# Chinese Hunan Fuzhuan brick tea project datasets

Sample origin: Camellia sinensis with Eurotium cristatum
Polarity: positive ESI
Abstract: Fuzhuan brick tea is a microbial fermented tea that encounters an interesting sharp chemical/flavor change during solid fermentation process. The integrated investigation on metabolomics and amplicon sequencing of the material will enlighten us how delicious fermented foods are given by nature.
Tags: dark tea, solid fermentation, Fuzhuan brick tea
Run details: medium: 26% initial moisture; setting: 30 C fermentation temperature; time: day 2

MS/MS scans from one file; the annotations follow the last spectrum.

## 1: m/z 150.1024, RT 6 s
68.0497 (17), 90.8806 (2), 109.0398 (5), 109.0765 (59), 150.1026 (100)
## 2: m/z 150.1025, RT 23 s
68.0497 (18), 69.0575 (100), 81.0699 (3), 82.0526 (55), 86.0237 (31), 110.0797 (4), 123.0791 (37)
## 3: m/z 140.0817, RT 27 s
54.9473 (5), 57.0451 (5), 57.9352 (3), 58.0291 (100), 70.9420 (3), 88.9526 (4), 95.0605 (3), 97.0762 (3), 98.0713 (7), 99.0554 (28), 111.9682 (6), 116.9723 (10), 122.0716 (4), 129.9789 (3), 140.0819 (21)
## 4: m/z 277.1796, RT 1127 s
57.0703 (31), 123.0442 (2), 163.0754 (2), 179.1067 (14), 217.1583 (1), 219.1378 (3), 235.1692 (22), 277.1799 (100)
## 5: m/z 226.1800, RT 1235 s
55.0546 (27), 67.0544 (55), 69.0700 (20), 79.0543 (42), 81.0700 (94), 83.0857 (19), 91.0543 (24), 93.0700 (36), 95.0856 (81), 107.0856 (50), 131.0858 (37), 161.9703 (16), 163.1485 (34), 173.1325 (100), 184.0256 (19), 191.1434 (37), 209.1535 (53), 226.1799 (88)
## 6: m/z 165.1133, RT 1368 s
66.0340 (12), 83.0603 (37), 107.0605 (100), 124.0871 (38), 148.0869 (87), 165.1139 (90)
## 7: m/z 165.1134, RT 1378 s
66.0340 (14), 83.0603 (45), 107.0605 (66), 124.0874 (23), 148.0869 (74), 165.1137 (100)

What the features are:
1 (150.1024): Composition C8H12N3+; not identified further.
Assigned peaks: 150.1026 C8H12N3+ (precursor) | 109.0765 C6H9N2+ loss of C2H3N | 68.0497 C4H6N+ loss of C4H6N2
2 (150.1025): Composition C8H12N3+; not identified further.
Assigned peaks: 123.0791 C6H9N3+• | 68.0497 C4H6N+ loss of C4H6N2
3 (140.0817): Composition C6H10N3O+; not identified further.
Assigned peaks: 140.0819 C6H10N3O+ (precursor) | 122.0716 C6H8N3+ loss of H2O | 99.0554 C4H7N2O+ loss of C2H3N | 98.0713 C4H8N3+ loss of C2H2O | 58.0291 C2H4NO+ loss of C4H6N2 | 57.0451 C2H5N2+ loss of C4H5NO
4 (277.1796): Composition C17H25O3+; not identified further.
Assigned peaks: 277.1799 C17H25O3+ (precursor) | 235.1692 C15H23O2+ loss of C2H2O | 219.1378 C14H19O2+ loss of C3H6O | 217.1583 C15H21O+ loss of C2H4O2 | 179.1067 C11H15O2+ loss of C6H10O | 163.0754 C10H11O2+ | 123.0442 C7H7O2+ | 57.0703 C4H9+
5 (226.1800): Composition C13H24NO2+; not identified further.
Assigned peaks: 226.1799 C13H24NO2+ (precursor) | 209.1535 C13H21O2+ loss of NH3 | 191.1434 C13H19O+ loss of H2O + NH3 | 173.1325 C13H17+ loss of 2 H2O + NH3 | 163.1485 C12H19+ loss of CH5NO2 | 131.0858 C10H11+ loss of C3H13NO2 | 107.0856 C8H11+ | 95.0856 C7H11+ | 93.0700 C7H9+ | 91.0543 C7H7+ | 83.0857 C6H11+ | 81.0700 C6H9+ | 79.0543 C6H7+ | 69.0700 C5H9+ | 67.0544 C5H7+ | 55.0546 C4H7+
6 (165.1133): Composition C8H13N4+; not identified further.
Assigned peaks: 165.1139 C8H13N4+ (precursor) | 148.0869 C8H10N3+ loss of NH3 | 124.0871 C6H10N3+ loss of C2H3N | 107.0605 C6H7N2+ loss of C2H6N2 | 83.0603 C4H7N2+ loss of C4H6N2 | 66.0340 C4H4N+ loss of C4H9N3
7 (165.1134): Composition C8H13N4+; not identified further.
Assigned peaks: 165.1137 C8H13N4+ (precursor) | 148.0869 C8H10N3+ loss of NH3 | 124.0874 C6H10N3+ loss of C2H3N | 107.0605 C6H7N2+ loss of C2H6N2 | 83.0603 C4H7N2+ loss of C4H6N2 | 66.0340 C4H4N+ loss of C4H9N3
